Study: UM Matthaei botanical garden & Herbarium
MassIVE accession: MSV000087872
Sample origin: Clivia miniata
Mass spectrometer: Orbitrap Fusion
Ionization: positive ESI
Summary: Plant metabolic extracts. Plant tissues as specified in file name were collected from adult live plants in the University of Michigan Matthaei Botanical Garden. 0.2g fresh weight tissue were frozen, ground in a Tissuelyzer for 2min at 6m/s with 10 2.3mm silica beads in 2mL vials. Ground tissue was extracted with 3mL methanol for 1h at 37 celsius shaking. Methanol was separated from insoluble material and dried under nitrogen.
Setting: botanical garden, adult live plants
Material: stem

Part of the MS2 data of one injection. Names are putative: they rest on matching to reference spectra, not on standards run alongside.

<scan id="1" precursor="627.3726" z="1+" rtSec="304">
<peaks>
  <ion mz="109.0649" rel_int="5" label="C7H9O+"/>
  <ion mz="115.0754" rel_int="11" label="C6H11O2+"/>
  <ion mz="127.0386" rel_int="4" label="C6H7O3+"/>
  <ion mz="145.0493" rel_int="5" label="C6H9O4+"/>
  <ion mz="147.1166" rel_int="6" label="C11H15+"/>
  <ion mz="167.1064" rel_int="12" label="C10H15O2+"/>
  <ion mz="253.1942" rel_int="4" label="C19H25+"/>
  <ion mz="267.1738" rel_int="11" label="C19H23O+"/>
  <ion mz="285.1842" rel_int="62" label="C19H25O2+"/>
  <ion mz="303.1948" rel_int="54" label="C19H27O3+"/>
  <ion mz="315.2315" rel_int="7" label="C21H31O2+"/>
  <ion mz="321.2051" rel_int="12" label="C19H29O4+"/>
  <ion mz="429.3004" rel_int="5" label="C27H41O4+"/>
  <ion mz="465.3200" rel_int="100" label="C27H45O6+"/>
  <ion mz="627.3710" rel_int="31" label="precursor"/>
</peaks>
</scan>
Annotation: Ion C33H55O11+, likely [M+H]+ of C33H54O11; structure open. (p = 0.95)

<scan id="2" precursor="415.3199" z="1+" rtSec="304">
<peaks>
  <ion mz="69.0705" rel_int="10"/>
  <ion mz="109.1016" rel_int="4" label="C8H13+"/>
  <ion mz="121.1012" rel_int="7" label="C9H13+"/>
  <ion mz="147.1166" rel_int="5" label="C11H15+"/>
  <ion mz="157.1009" rel_int="7" label="C12H13+"/>
  <ion mz="159.1166" rel_int="6" label="C12H15+"/>
  <ion mz="253.1946" rel_int="39" label="C19H25+"/>
  <ion mz="271.2051" rel_int="100" label="C19H27O+"/>
  <ion mz="415.3199" rel_int="32" label="precursor"/>
</peaks>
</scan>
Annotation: Level 2: diosgenin | C27H42O3 | [M+H]+ | C1(C)CCC2(OC1)OC1CC3C4CC=C5CC(O)CCC5(C)C4CCC3(C)C1C2C. Class: Lipids and lipid-like molecules > Prenol lipids.

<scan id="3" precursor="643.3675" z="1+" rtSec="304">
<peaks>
  <ion mz="69.0705" rel_int="21" label="C5H9+"/>
  <ion mz="73.0651" rel_int="6" label="C4H9O+"/>
  <ion mz="85.0288" rel_int="21" label="C4H5O2+"/>
  <ion mz="97.0288" rel_int="8" label="C5H5O2+"/>
  <ion mz="97.0651" rel_int="10" label="C6H9O+"/>
  <ion mz="109.0646" rel_int="10" label="C7H9O+"/>
  <ion mz="115.0753" rel_int="26" label="C6H11O2+"/>
  <ion mz="127.0384" rel_int="7" label="C6H7O3+"/>
  <ion mz="145.0497" rel_int="7" label="C6H9O4+"/>
  <ion mz="147.1167" rel_int="9" label="C11H15+"/>
  <ion mz="157.1008" rel_int="5" label="C12H13+"/>
  <ion mz="167.1064" rel_int="18" label="C10H15O2+"/>
  <ion mz="237.1633" rel_int="5" label="C18H21+"/>
  <ion mz="265.1575" rel_int="35"/>
  <ion mz="283.1698" rel_int="48" label="C19H23O2+"/>
  <ion mz="301.1794" rel_int="45" label="C19H25O3+"/>
  <ion mz="319.1891" rel_int="70" label="C19H27O4+"/>
  <ion mz="331.2268" rel_int="8" label="C21H31O3+"/>
  <ion mz="337.1977" rel_int="7"/>
  <ion mz="445.2984" rel_int="8"/>
  <ion mz="481.3152" rel_int="100" label="C27H45O7+"/>
  <ion mz="643.3698" rel_int="11" label="precursor"/>
</peaks>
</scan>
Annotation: Ion C33H55O12+, likely [M+H]+ of C33H54O12; structure open. Class: Steroids and steroid derivatives. (p = 0.99)

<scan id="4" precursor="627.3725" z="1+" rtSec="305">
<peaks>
  <ion mz="109.0649" rel_int="5" label="C7H9O+"/>
  <ion mz="115.0755" rel_int="9" label="C6H11O2+"/>
  <ion mz="145.0493" rel_int="5" label="C6H9O4+"/>
  <ion mz="147.1165" rel_int="5" label="C11H15+"/>
  <ion mz="167.1064" rel_int="11" label="C10H15O2+"/>
  <ion mz="253.1947" rel_int="5" label="C19H25+"/>
  <ion mz="267.1738" rel_int="10" label="C19H23O+"/>
  <ion mz="285.1843" rel_int="57" label="C19H25O2+"/>
  <ion mz="297.2220" rel_int="5" label="C21H29O+"/>
  <ion mz="303.1947" rel_int="50" label="C19H27O3+"/>
  <ion mz="315.2328" rel_int="6" label="C21H31O2+"/>
  <ion mz="321.2056" rel_int="11" label="C19H29O4+"/>
  <ion mz="429.2980" rel_int="5"/>
  <ion mz="465.3200" rel_int="100" label="C27H45O6+"/>
  <ion mz="555.1218" rel_int="4"/>
  <ion mz="627.3716" rel_int="32" label="precursor"/>
</peaks>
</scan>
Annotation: Ion C33H55O11+, likely [M+H]+ of C33H54O11; structure open. Class: Steroids and steroid derivatives. (p = 0.95)

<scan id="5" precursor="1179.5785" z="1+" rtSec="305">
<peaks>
  <ion mz="85.0288" rel_int="38" label="C4H5O2+"/>
  <ion mz="97.0286" rel_int="18" label="C5H5O2+"/>
  <ion mz="109.0648" rel_int="9" label="C7H9O+"/>
  <ion mz="111.0443" rel_int="12" label="C6H7O2+"/>
  <ion mz="115.0389" rel_int="12" label="C5H7O3+"/>
  <ion mz="115.0754" rel_int="9" label="C6H11O2+"/>
  <ion mz="127.0389" rel_int="13" label="C6H7O3+"/>
  <ion mz="129.0544" rel_int="19" label="C6H9O3+"/>
  <ion mz="145.0494" rel_int="21" label="C6H9O4+"/>
  <ion mz="147.1168" rel_int="7" label="C11H15+"/>
  <ion mz="157.1012" rel_int="7" label="C12H13+"/>
  <ion mz="163.0599" rel_int="6" label="C6H11O5+"/>
  <ion mz="167.1064" rel_int="10" label="C10H15O2+"/>
  <ion mz="225.0744" rel_int="7"/>
  <ion mz="253.1945" rel_int="100" label="C19H25+"/>
  <ion mz="271.2049" rel_int="79" label="C19H27O+"/>
  <ion mz="283.2414" rel_int="6" label="C21H31+"/>
  <ion mz="379.2999" rel_int="6" label="C27H39O+"/>
  <ion mz="397.3100" rel_int="16" label="C27H41O2+"/>
  <ion mz="415.3198" rel_int="36" label="C27H43O3+"/>
  <ion mz="433.2573" rel_int="10" label="C25H37O6+"/>
  <ion mz="577.3716" rel_int="17"/>
</peaks>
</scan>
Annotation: Composition C56H91O26+; not identified further. Another ion of the same compound would help confirm this. (p = 0.98)

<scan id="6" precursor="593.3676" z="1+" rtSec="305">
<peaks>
  <ion mz="85.0288" rel_int="13" label="C4H5O2+"/>
  <ion mz="115.0759" rel_int="4" label="C6H11O2+"/>
  <ion mz="131.0700" rel_int="4" label="C6H11O3+"/>
  <ion mz="157.1009" rel_int="5" label="C12H13+"/>
  <ion mz="159.1167" rel_int="4" label="C12H15+"/>
  <ion mz="251.1788" rel_int="8" label="C19H23+"/>
  <ion mz="253.1944" rel_int="22" label="C19H25+"/>
  <ion mz="269.1897" rel_int="15" label="C19H25O+"/>
  <ion mz="271.2048" rel_int="71" label="C19H27O+"/>
  <ion mz="287.1998" rel_int="100" label="C19H27O2+"/>
  <ion mz="413.3054" rel_int="9" label="C27H41O3+"/>
  <ion mz="431.3143" rel_int="53" label="C27H43O4+"/>
</peaks>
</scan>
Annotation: Composition C33H53O9+; not identified further. Class: Steroids and steroid derivatives. (p = 0.98)

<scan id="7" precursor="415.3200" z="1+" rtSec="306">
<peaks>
  <ion mz="69.0704" rel_int="9"/>
  <ion mz="107.0856" rel_int="4" label="C8H11+"/>
  <ion mz="109.1011" rel_int="5" label="C8H13+"/>
  <ion mz="121.1011" rel_int="7" label="C9H13+"/>
  <ion mz="147.1168" rel_int="5" label="C11H15+"/>
  <ion mz="157.1008" rel_int="8" label="C12H13+"/>
  <ion mz="159.1167" rel_int="5" label="C12H15+"/>
  <ion mz="253.1945" rel_int="45" label="C19H25+"/>
  <ion mz="271.2049" rel_int="100" label="C19H27O+"/>
  <ion mz="283.2418" rel_int="4" label="C21H31+"/>
  <ion mz="415.3199" rel_int="24" label="precursor"/>
</peaks>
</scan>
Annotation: C27H42O3, seen as [M+H]+. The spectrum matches diosgenin, CC1CCC2(OC1)OC1CC3C4CC=C5CC(O)CCC5(C)C4CCC3(C)C1C2C (MSI level 2). Possibly an in-source product of 5.

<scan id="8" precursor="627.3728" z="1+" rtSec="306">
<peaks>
  <ion mz="109.0648" rel_int="6" label="C7H9O+"/>
  <ion mz="115.0756" rel_int="9" label="C6H11O2+"/>
  <ion mz="145.0494" rel_int="4" label="C6H9O4+"/>
  <ion mz="147.1166" rel_int="7" label="C11H15+"/>
  <ion mz="167.1066" rel_int="10" label="C10H15O2+"/>
  <ion mz="253.1943" rel_int="5" label="C19H25+"/>
  <ion mz="267.1742" rel_int="10" label="C19H23O+"/>
  <ion mz="285.1843" rel_int="58" label="C19H25O2+"/>
  <ion mz="303.1948" rel_int="51" label="C19H27O3+"/>
  <ion mz="315.2311" rel_int="7" label="C21H31O2+"/>
  <ion mz="321.2048" rel_int="11" label="C19H29O4+"/>
  <ion mz="429.3003" rel_int="5" label="C27H41O4+"/>
  <ion mz="465.3200" rel_int="100" label="C27H45O6+"/>
  <ion mz="537.2406" rel_int="4"/>
  <ion mz="555.1190" rel_int="5"/>
  <ion mz="627.3713" rel_int="30" label="precursor"/>
</peaks>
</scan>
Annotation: Ion C33H55O11+, likely [M+H]+ of C33H54O11; structure open. Class: Steroids and steroid derivatives. (p = 0.95)
